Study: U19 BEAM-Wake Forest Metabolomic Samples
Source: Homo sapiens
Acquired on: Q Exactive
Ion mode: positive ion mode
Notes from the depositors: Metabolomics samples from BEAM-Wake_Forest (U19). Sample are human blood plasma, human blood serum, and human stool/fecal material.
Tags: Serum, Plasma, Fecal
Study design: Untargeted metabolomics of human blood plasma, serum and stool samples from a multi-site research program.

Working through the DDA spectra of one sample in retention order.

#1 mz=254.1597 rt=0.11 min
67.9610	4
83.0856	4	C6H11+
87.0441	100	C4H7O2+
89.0597	25	C4H9O2+
101.9372	4
117.1596	4
131.0707	13	C6H11O3+
132.9699	9
133.0864	15	C6H13O3+
149.0591	4
154.1437	4
167.0856	55
176.9332	8
213.9222	8
219.1228	11	C10H19O5+ (H2O + NH3 lost)
220.8315	4
232.9231	8
239.1489	15
Result: C10H24NO6+; most likely C10H20O6 as [M+NH4]+. No structure assigned. Estimated probability 0.98.
Structure candidates for C10H20O6 [M+NH4]+, most likely first: O=CCOCCOCCOCCOCCO: 0.30; 1,4,7,10,13-pentaoxacyclopentadecan-2-ol, OC1COCCOCCOCCOCCO1: 0.07; methyl 3-[2-[2-(2-hydroxyethoxy)ethoxy]ethoxy]propanoate, COC(=O)CCOCCOCCOCCO: 0.03; other: 0.60

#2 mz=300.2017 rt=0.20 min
57.0704	14	C4H9+
67.0546	9	C5H7+
71.0858	13	C5H11+
81.0700	11	C6H9+
83.0857	10	C6H11+
87.0442	9	C4H7O2+
89.0597	100	C4H9O2+
95.0857	6	C7H11+
116.0190	6
133.0863	55	C6H13O3+
134.0898	8
177.1127	11
232.9235	7
262.9183	15
263.9196	6
272.9038	11
283.1752	29	C12H27O7+ (NH3 lost)
290.9125	9
Result: The ion is C12H30NO7+. Estimated probability 0.98.
Structure candidates for C12H26O7 [M+NH4]+, most likely first: Hexaethylene glycol, OCCOCCOCCOCCOCCOCCO: 0.35; COC(COCCOCCOCC(OC)OC)OC: 0.05; other: 0.60

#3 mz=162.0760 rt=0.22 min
60.0448	55	C2H6NO+
69.0338	25	C4H5O+ (C2H7NO3 lost)
70.0654	19	C4H8N+ (C2H4O4 lost)
72.0447	100	C3H6NO+ (C3H6O3 lost)
73.0287	9	C3H5O2+ (C3H7NO2 lost)
84.0445	58	C4H6NO+ (C2H6O3 lost)
85.0285	45	C4H5O2+ (C2H7NO2 lost)
96.0444	37	C5H6NO+ (CH6O3 lost)
97.0285	69	C5H5O2+ (CH7NO2 lost)
98.0601	20	C5H8NO+ (CH2O2 + H2O lost)
114.0552	24	C5H8NO2+ (CH4O2 lost)
115.0392	15	C5H7O3+ (CH5NO lost)
126.0552	19	C6H8NO2+ (2 H2O lost)
127.0392	24	C6H7O3+ (H2O + NH3 lost)
130.0866	12
144.0658	58	C6H10NO3+ (H2O lost)
156.9748	8
162.0761	86	C6H12NO4+ precursor
Result: The ion is C6H12NO4+. Estimated probability 1.00.

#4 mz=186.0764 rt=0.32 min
70.0654	22	C4H8N+
72.0810	5	C4H10N+
84.0445	46	C4H6NO+
84.0809	7	C5H10N+
112.0758	8	C6H10NO+ (C2H2O3 lost)
114.0551	37	C5H8NO2+ (C3H4O2 lost)
115.0503	5
116.0707	73	C5H10NO2+ (C3H2O2 lost)
128.0708	48	C6H10NO2+ (C2H2O2 lost)
130.0502	29	C5H8NO3+ (C3H4O lost)
130.0865	5	C6H12NO2+ (C2O2 lost)
140.0709	26	C7H10NO2+ (CH2O2 lost)
140.1073	8
142.0501	44	C6H8NO3+ (C2H4O lost)
142.0865	22	C7H12NO2+ (CO2 lost)
142.1229	9
168.0656	5	C8H10NO3+ (H2O lost)
186.0764	100	C8H12NO4+ precursor
Result: The ion is C8H12NO4+. Estimated probability 0.91.

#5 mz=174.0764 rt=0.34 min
70.0654	10	C4H8N+
71.0606	8
72.0810	70	C4H10N+
82.0652	17	C5H8N+ (C2H4O4 lost)
84.0445	40	C4H6NO+ (C3H6O3 lost)
87.0441	14	C4H7O2+ (C3H5NO2 lost)
88.0393	11	C3H6NO2+ (C4H6O2 lost)
104.0706	7	C4H10NO2+ (C3H2O2 lost)
110.0601	9	C6H8NO+ (CH2O2 + H2O lost)
118.0863	42	C5H12NO2+ (C2O2 lost)
128.0708	55	C6H10NO2+ (CH2O2 lost)
128.1071	14
129.1024	48
134.0450	11	C4H8NO4+ (C3H4 lost)
140.1073	6
156.0656	100	C7H10NO3+ (H2O lost)
157.0688	8
174.0763	27	C7H12NO4+ precursor
Result: C7H12NO4+; most likely C7H11NO4 as [M+H]+. No structure assigned. Estimated probability 0.80.

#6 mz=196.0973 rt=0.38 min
55.0547	33	C4H7+
56.0581	2
59.0496	5	C3H7O+
81.0336	12	C5H5O+
83.0492	11	C5H7O+
87.0441	4
96.0444	100	C5H6NO+
97.0478	6
101.0598	62	C5H9O2+ (C5H5NO lost)
102.0631	3
110.0602	3
196.0973	70	C10H14NO3+ precursor
Result: The ion is C10H14NO3+. Estimated probability 0.99.
Structure candidates for C10H13NO3 [M+H]+, most likely first: 5-(4-oxo-1-pyridinyl)pentanoic acid, O=C(O)CCCCn1ccc(=O)cc1: 0.14; O=C([O-])CCCC[n+]1cccc(O)c1 (in silico): 0.03; other: 0.83

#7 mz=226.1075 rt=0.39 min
55.0547	22	C4H7+
70.0654	9	C4H8N+
71.0494	5	C4H7O+
83.0492	8	C5H7O+
84.0809	5	C5H10N+
101.0598	43	C5H9O2+
108.0444	42	C6H6NO+
110.0602	13	C6H8NO+
111.0442	8	C6H7O2+
121.0649	5	C8H9O+
126.0552	67	C6H8NO2+
140.0345	7	C6H6NO3+ (C5H10O lost)
149.0598	9	C9H9O2+ (C2H7NO2 lost)
167.0704	53	C9H11O3+ (C2H5NO lost)
177.0548	18	C10H9O3+ (CH7NO lost)
208.0971	22	C11H14NO3+ (H2O lost)
209.0922	6
226.1074	100	C11H16NO4+ precursor
Result: The ion is C11H16NO4+. Estimated probability 0.99.

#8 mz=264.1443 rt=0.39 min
86.0965	30	C5H12N+
87.0315	6
88.0393	6
98.0965	5	C6H12N+
122.0715	4
128.1072	8	C7H14NO+
131.0580	17
132.1022	8	C6H14NO2+
164.1071	4	C10H14NO+
182.1179	17	C10H16NO2+ (CH6O4 lost)
200.1286	100	C10H18NO3+ (CH2O2 + H2O lost)
201.1320	11
218.1387	23	C10H20NO4+ (CH2O2 lost)
228.1230	38	C11H18NO4+ (2 H2O lost)
229.1264	5
246.1336	65	C11H20NO5+ (H2O lost)
247.1370	8
264.1447	5	C11H22NO6+ precursor
Result: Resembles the [M+H]+ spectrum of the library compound (CC(C)(C)C(N)C(=O)OCC(=O)C(O)C(O)C(O)CO, m/z 294.1547); the precursor differs by -CH2O. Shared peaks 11, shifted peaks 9. Likely C11H21NO6, observed as [M+H]+. The scaffold is a hypothesis.

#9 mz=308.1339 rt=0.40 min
69.0338	91	C4H5O+
70.0654	53	C4H8N+
81.0337	55	C5H5O+
83.0493	50	C5H7O+
84.0809	71	C5H10N+
86.0965	100	C5H12N+
97.0285	47	C5H5O2+
99.0441	53	C5H7O2+
111.0442	65	C6H7O2+
129.0549	94	C6H9O3+
132.1022	48	C6H14NO2+
136.0622	52
152.0569	67
165.0758	58	C6H13O5+
211.0969	62	C11H15O4+ (CH7NO4 lost)
244.1179	90	C11H18NO5+ (CH2O2 + H2O lost)
272.1131	86	C12H18NO6+ (2 H2O lost)
290.1224	63
Result: The ion is C12H22NO8+. Estimated probability 1.00.

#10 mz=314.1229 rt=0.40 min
70.0655	27	C4H8N+
84.0809	18	C5H10N+
85.0285	26	C4H5O2+
87.0441	17	C4H7O2+
97.0285	17	C5H5O2+
101.0598	50	C5H9O2+
116.0707	23	C5H10NO2+
123.0555	17
136.0761	17	C8H10NO+
143.0706	100	C7H11O3+
149.0598	22	C9H9O2+
152.0570	23
161.0809	20	C7H13O4+
250.1073	34	C13H16NO4+ (CH2O2 + H2O lost)
269.1131	18
278.1021	16	C14H16NO5+ (2 H2O lost)
296.1127	46	C14H18NO6+ (H2O lost)
314.1223	17	C14H20NO7+ precursor
Result: C14H20NO7+; most likely C14H19NO7 as [M+H]+. No structure assigned. Estimated probability 0.96.

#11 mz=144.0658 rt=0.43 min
69.0338	6	C4H5O+ (C2H5NO2 lost)
69.0702	9	C5H9+ (CHNO3 lost)
70.0654	11	C4H8N+ (C2H2O3 lost)
71.0494	8	C4H7O+ (C2H3NO2 lost)
81.0700	6
84.0445	10	C4H6NO+ (C2H4O2 lost)
84.9598	6
85.0285	13	C4H5O2+ (C2H5NO lost)
86.0601	4	C4H8NO+ (C2H2O2 lost)
97.0649	9
98.0601	100	C5H8NO+ (CH2O2 lost)
98.0965	7
99.0441	27	C5H7O2+ (CH3NO lost)
99.0635	6
100.1121	7
126.0552	5	C6H8NO2+ (H2O lost)
127.0392	8	C6H7O3+ (NH3 lost)
144.0658	26	C6H10NO3+ precursor
Result: The ion is C6H10NO3+. Estimated probability 0.99.

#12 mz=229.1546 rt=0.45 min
70.0654	26	C4H8N+
71.0494	21	C4H7O+
84.0809	38	C5H10N+
86.0601	18	C4H8NO+
86.0965	17	C5H12N+
98.0601	13	C5H8NO+
100.0757	16	C5H10NO+
101.0598	25	C5H9O2+
111.0442	21	C6H7O2+
113.0599	14	C6H9O2+
118.0864	29	C5H12NO2+
129.1025	17	C6H13N2O+
151.0868	22	C8H11N2O+ (C3H10O2 lost)
184.1335	17	C10H18NO2+ (CH3NO lost)
193.0975	14
211.1078	18
212.0921	25
229.1545	100	C11H21N2O3+ precursor
Result: C11H21N2O3+; most likely C11H20N2O3 as [M+H]+. No structure assigned. Estimated probability 0.80.

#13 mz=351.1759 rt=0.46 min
70.0654	13	C4H8N+
72.0811	11	C4H10N+
81.0336	11	C5H5O+
84.0446	9	C4H6NO+
84.0809	22	C5H10N+
86.0965	53	C5H12N+
96.0444	10	C5H6NO+
99.0441	7	C5H7O2+
129.1025	32	C6H13N2O+
154.0500	25	C7H8NO3+
164.1072	28	C10H14NO+
189.1238	18	C8H17N2O3+
230.1391	11	C11H20NO4+
267.1339	100	C13H19N2O4+ (CH8O4 lost)
268.1375	19
297.1446	28	C14H21N2O5+ (3 H2O lost)
315.1552	33	C14H23N2O6+ (2 H2O lost)
333.1648	11
Result: C14H27N2O8+; most likely C14H26N2O8 as [M+H]+. No structure assigned. Likely class: Carboxylic acids and derivatives. Estimated probability 0.97.
Structure candidates for C14H26N2O8 [M+H]+, most likely first: CC(C)CC(NCC(=O)C(O)C(O)C(O)CO)C(=O)NCC(=O)O (in silico): 0.10; CC(C)CC(NC(C=O)C(O)C(O)C(O)CO)C(=O)NCC(=O)O (in silico): 0.03; other: 0.87

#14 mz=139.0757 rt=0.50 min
55.0187	18	C3H3O+ (C5H8O lost)
55.0550	13	C4H7+ (C4H4O2 lost)
61.0292	16	C2H5O2+ (C6H6 lost)
67.0546	17	C5H7+ (C3H4O2 lost)
69.0702	17	C5H9+ (C3H2O2 lost)
79.0544	96	C6H7+ (C2H4O2 lost)
91.0543	16	C7H7+ (CH4O2 lost)
93.0700	100	C7H9+ (CH2O2 lost)
95.0492	33	C6H7O+ (C2H4O lost)
95.0605	12
95.0856	34	C7H11+ (CO2 lost)
97.0649	76	C6H9O+ (C2H2O lost)
111.0806	25	C7H11O+ (CO lost)
111.9685	34
112.0395	26
121.0650	31	C8H9O+ (H2O lost)
122.0603	14
139.0758	61	C8H11O2+ precursor
Result: The ion is C8H11O2+. Estimated probability 1.00.

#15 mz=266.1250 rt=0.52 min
70.0655	6	C4H8N+
81.0337	7	C5H5O+
84.0809	6	C5H10N+
86.0965	5	C5H12N+
101.0599	8	C5H9O2+
117.0548	9	C5H9O3+
120.0447	16	C7H6NO+
120.0811	20	C8H10N+
122.0716	10	C6H8N3+
129.1025	6	C6H13N2O+
150.0552	19	C8H8NO2+
150.0777	100	C6H8N5+
151.0811	7
166.0866	9	C9H12NO2+
168.0658	7	C8H10NO3+ (C3H6N4 lost)
176.0160	13
238.0162	13
266.1243	15	C11H16N5O3+ precursor
Result: C11H16N5O3+; most likely C11H15N5O3 as [M+H]+. No structure assigned. Estimated probability 0.95.
Structure candidates for C11H15N5O3 [M+H]+, most likely first: N6-Methyl-deoxyadenosine, CNc1ncnc2c1ncn2C1CC(O)C(CO)O1: 0.14; other: 0.86

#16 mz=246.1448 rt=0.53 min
69.0702	30	C5H9+
86.0965	69	C5H12N+
87.0554	56	C3H7N2O+
98.0237	22	C4H4NO2+
100.0758	23
110.0238	19	C5H4NO2+
116.0708	19	C5H10NO2+
132.1022	27	C6H14NO2+
141.1026	79	C7H13N2O+
143.1182	29	C7H15N2O+
166.0865	100	C9H12NO2+ (CH8N2O2 lost)
183.1133	18	C9H15N2O2+ (CH5NO2 lost)
187.1082	57	C8H15N2O3+ (C2H5NO lost)
200.1287	27
200.1399	33	C9H18N3O2+ (CH2O2 lost)
212.0921	96
229.1184	44	C10H17N2O4+ (NH3 lost)
246.1440	60	C10H20N3O4+ precursor
Result: Level 3: related to the [M+H]+ ion of aspartylleucine, CC(C)CC(NC(=O)C(N)CC(=O)O)C(=O)O, with +HN -O (-0.9840 Da). (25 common, 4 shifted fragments) That gives C10H19N3O4 ([M+H]+). The formula is firmer than the structure.

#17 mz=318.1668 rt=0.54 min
72.0811	17	C4H10N+
84.0445	7	C4H6NO+
86.0965	100	C5H12N+
102.0551	7	C4H8NO2+
125.0236	10	C6H5O3+
130.0502	6	C5H8NO3+
143.1182	37	C7H15N2O+
148.0607	20	C5H10NO4+
157.0496	14	C7H9O4+
157.1336	14	C8H17N2O+
171.1129	6	C8H15N2O2+
173.1287	24	C8H17N2O2+
185.1652	15	C10H21N2O+
197.1290	12	C10H17N2O2+
201.1239	12	C9H17N2O3+
205.0820	7	C7H13N2O5+
229.1184	7	C10H17N2O4+ (C3H7NO2 lost)
318.1666	13	C13H24N3O6+ precursor
Result: C13H24N3O6+; most likely C13H23N3O6 as [M+H]+. No structure assigned. Estimated probability 0.98.

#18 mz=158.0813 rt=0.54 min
70.0654	46	C4H8N+ (C3H4O3 lost)
71.0688	2
84.0445	20	C4H6NO+ (C3H6O2 lost)
97.0649	2
98.0601	4	C5H8NO+ (C2H4O2 lost)
100.0757	6	C5H10NO+ (C2H2O2 lost)
106.9921	2
112.0758	78	C6H10NO+ (CH2O2 lost)
113.0791	6
113.9638	6
130.0502	2
130.0866	4	C6H12NO2+ (CO lost)
140.0709	3
142.1229	2
158.0812	100	C7H12NO3+ precursor
Result: The ion is C7H12NO3+. Estimated probability 1.00.

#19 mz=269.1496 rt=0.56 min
55.0547	6	C4H7+
69.0450	18	C3H5N2+
70.0654	5	C4H8N+
81.0336	2	C5H5O+
83.0492	3	C5H7O+
84.0809	3	C5H10N+
101.0598	11	C5H9O2+
127.0393	2	C6H7O3+
153.0408	4
168.0656	2	C8H10NO3+
169.0973	24	C8H13N2O2+
170.1008	2
211.1079	7	C10H15N2O3+ (C3H6O lost)
223.0531	2
224.0917	2	C11H14NO4+ (C2H7N lost)
252.0868	2
252.1231	2	C13H18NO4+ (NH3 lost)
269.1495	100	C13H21N2O4+ precursor
Result: Tentative composition C13H21N2O4+. Estimated probability 0.81.

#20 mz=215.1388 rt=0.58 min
55.0547	6	C4H7+
70.0655	16	C4H8N+
72.0811	61	C4H10N+
86.0965	7	C5H12N+
95.0492	6	C6H7O+
99.0441	7	C5H7O2+
107.0856	7	C8H11+
109.0649	7	C7H9O+
116.0708	100	C5H10NO2+ (C5H9NO lost)
123.0443	5	C7H7O2+ (C3H12N2O lost)
125.0963	5	C8H13O+ (C2H6N2O2 lost)
151.0756	5	C9H11O2+ (CH8N2O lost)
155.0704	6	C8H11O3+ (C2H8N2 lost)
169.0498	8
170.0813	8	C8H12NO3+ (C2H7N lost)
172.0064	11
198.0766	8
215.1388	11	C10H19N2O3+ precursor
Result: The ion is C10H19N2O3+. Likely class: Carboxylic acids and derivatives. Estimated probability 1.00.

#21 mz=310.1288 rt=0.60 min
70.0654	100	C4H8N+
81.0337	25	C5H5O+
84.0445	24	C4H6NO+
84.0809	37	C5H10N+
96.0444	19	C5H6NO+
99.0441	27	C5H7O2+
116.0708	49	C5H10NO2+
120.0810	48	C8H10N+
130.0503	18	C5H8NO3+
136.0760	26	C8H10NO+
165.0549	25	C9H9O3+
177.1023	18
182.0818	21	C9H12NO3+
213.1235	24
259.0814	18
264.1225	25	C14H18NO4+ (CH2O2 lost)
292.1181	32	C15H18NO5+ (H2O lost)
310.1285	72	C15H20NO6+ precursor
Result: Tentative composition C15H20NO6+. Estimated probability 0.78.

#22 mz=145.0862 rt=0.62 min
57.0339	4	C3H5O+ (C4H8O2 lost)
67.0545	4	C5H7+ (C2H6O3 lost)
71.0494	10	C4H7O+ (C3H6O2 lost)
79.0544	7	C6H7+ (CH6O3 lost)
81.0336	7	C5H5O+ (C2H8O2 lost)
81.0700	44	C6H9+ (CH2O2 + H2O lost)
85.0285	46	C4H5O2+ (C3H8O lost)
85.0649	10	C5H9O+ (C2H4O2 lost)
86.0965	5
98.0601	4
99.0441	26	C5H7O2+ (C2H6O lost)
99.0805	4	C6H11O+ (CH2O2 lost)
100.1121	8
109.0649	12	C7H9O+ (2 H2O lost)
126.0916	6
127.0392	5
127.0756	100	C7H11O2+ (H2O lost)
128.0788	9
Result: C7H13O3+; most likely C7H12O3 as [M+H]+. No structure assigned. Estimated probability 0.96.
Structure candidates for C7H12O3 [M+H]+, most likely first: 3-(oxolan-2-yl)propanoic acid, O=C(O)CCC1CCCO1: 0.06; 5-(2-hydroxypropyl)oxolan-2-one, CC(O)CC1CCC(=O)O1: 0.04; other: 0.90

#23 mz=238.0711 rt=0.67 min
89.0597	13
105.0335	5	C7H5O+
120.0810	8	C8H10N+
124.0760	4
133.0862	5
160.0758	4	C10H10NO+ (CH2O4 lost)
163.0752	4	C10H11O2+ (CHNO3 lost)
164.0706	13	C9H10NO2+ (C2H2O3 lost)
174.0551	8	C10H8NO2+ (CH2O2 + H2O lost)
192.0659	100	C10H10NO3+ (CH2O2 lost)
192.1022	43
193.0696	10
193.1057	5
193.9305	7
202.0506	5	C11H8NO3+ (2 H2O lost)
220.0970	16
222.0762	4
238.0711	37	C11H12NO5+ precursor
Result: C11H12NO5+; most likely C11H11NO5 as [M+H]+. No structure assigned. Estimated probability 0.94.

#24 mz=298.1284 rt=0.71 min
70.0655	11	C4H8N+
87.0442	19	C4H7O2+
89.0598	11	C4H9O2+
120.0810	31	C8H10N+
131.0580	12
132.0810	13	C9H10N+
166.0863	11	C9H12NO2+
198.0921	7	C13H12NO+
216.1022	9	C13H14NO2+ (CH6O4 lost)
222.0760	10	C11H12NO4+ (C3H8O2 lost)
234.1125	75	C13H16NO3+ (CH2O2 + H2O lost)
235.1165	11
252.1228	10	C13H18NO4+ (CH2O2 lost)
262.1075	36	C14H16NO4+ (2 H2O lost)
280.1180	100	C14H18NO5+ (H2O lost)
280.1660	9
281.1220	18
298.1287	13	C14H20NO6+ precursor
Result: C14H20NO6+; most likely C14H19NO6 as [M+H]+. No structure assigned. Likely class: Carboxylic acids and derivatives. Estimated probability 0.93.
Structure candidates for C14H19NO6 [M+H]+, most likely first: O=C(O)C(Cc1ccccc1)NCC1(O)OCC(O)C1O: 0.24; O=C(O)C(Cc1ccccc1)NCC(=O)C(O)C(O)CO: 0.19; other: 0.57

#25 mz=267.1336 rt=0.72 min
55.0547	5	C4H7+
73.0287	9	C3H5O2+
81.0336	9	C5H5O+
88.0393	19	C3H6NO2+
89.0597	6	C4H9O2+
90.0550	10	C3H8NO2+
96.0444	64	C5H6NO+
101.0598	7	C5H9O2+
122.0714	6
138.0554	5	C7H8NO2+
140.0708	13	C7H10NO2+
153.0408	13
164.0702	6	C9H10NO2+
206.1174	8	C12H16NO2+ (CH3NO2 lost)
218.0809	7	C12H12NO3+ (CH7NO lost)
250.0707	6
250.1075	37	C13H16NO4+ (NH3 lost)
267.1337	100	C13H19N2O4+ precursor
Result: The ion is C13H19N2O4+. Estimated probability 0.93.

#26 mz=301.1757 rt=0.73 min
70.0654	16	C4H8N+
72.0811	42	C4H10N+
84.0809	40	C5H10N+
86.0965	84	C5H12N+
89.0597	11	C4H9O2+
116.0708	10	C5H10NO2+
126.0375	8
126.0917	27	C7H12NO+
156.1017	8	C8H14NO2+
185.1653	54	C10H21N2O+
211.1080	14	C10H15N2O3+ (C4H10O2 lost)
213.1237	26	C10H17N2O3+ (C4H8O2 lost)
213.1600	16	C11H21N2O2+ (C3H4O3 lost)
255.1343	19	C12H19N2O4+ (C2H6O lost)
273.0541	17
283.1290	18
283.1639	8
301.1759	100	C14H25N2O5+ precursor
Result: The ion is C14H25N2O5+. Estimated probability 0.99.

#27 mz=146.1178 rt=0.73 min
55.0547	4
58.0656	3	C3H8N+ (C4H8O2 lost)
72.0811	2	C4H10N+ (C3H6O2 lost)
83.0856	3
84.0445	34	C4H6NO+ (C3H10O lost)
84.0809	11	C5H10N+ (C2H6O2 lost)
88.0394	3
100.1121	100	C6H14N+ (CH2O2 lost)
101.0599	2
101.1155	7
102.0550	12	C4H8NO2+ (C3H8 lost)
127.0755	2
130.0502	11
130.0866	5	C6H12NO2+ (CH4 lost)
146.1178	6	C7H16NO2+ precursor
Result: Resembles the [M+H]+ spectrum of a known compound (CC(O)CNC(C)C(=O)O, m/z 148.0968); the precursor differs by +CH2 -O. (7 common, 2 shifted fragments) Ion C7H16NO2+, neutral C7H15NO2. The formula is firmer than the structure.

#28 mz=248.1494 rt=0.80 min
81.0338	24	C5H5O+
81.0702	27	C6H9+
85.0649	56	C5H9O+
86.0967	24
109.0651	50	C7H9O+
127.0757	39	C7H11O2+
149.0965	25	C10H13O+ (CH9NO4 lost)
155.0708	26	C8H11O3+ (C3H11NO2 lost)
155.1068	80	C9H15O2+ (C2H7NO3 lost)
156.1024	28	C8H14NO2+ (C3H8O3 lost)
167.1069	100	C10H15O2+ (CH7NO3 lost)
185.1177	52	C10H17O3+ (CH5NO2 lost)
186.0768	26	C8H12NO4+ (C3H10O lost)
195.1021	41	C11H15O3+ (2 H2O + NH3 lost)
197.1181	43
204.0873	24	C8H14NO5+ (C3H8 lost)
213.0766	26
230.1042	28
Result: The ion is C11H22NO5+. Estimated probability 1.00.

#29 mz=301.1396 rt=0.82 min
70.0654	16	C4H8N+
72.0810	64	C4H10N+
84.0809	39	C5H10N+
86.0965	100	C5H12N+
89.0598	16	C4H9O2+
116.0708	20	C5H10NO2+
126.0375	19
126.0917	28	C7H12NO+
144.1022	15	C7H14NO2+
181.0430	12
185.1652	72	C10H21N2O+
203.1397	10	C9H19N2O3+ (C4H2O3 lost)
211.1081	17	C10H15N2O3+ (C3H6O3 lost)
213.1237	28	C10H17N2O3+ (C3H4O3 lost)
213.1601	29	C11H21N2O2+ (C2O4 lost)
255.1338	22	C12H19N2O4+ (CH2O2 lost)
273.0540	30
283.1288	24	C13H19N2O5+ (H2O lost)
Result: C13H21N2O6+; most likely C13H20N2O6 as [M+H]+. No structure assigned. Estimated probability 0.93.
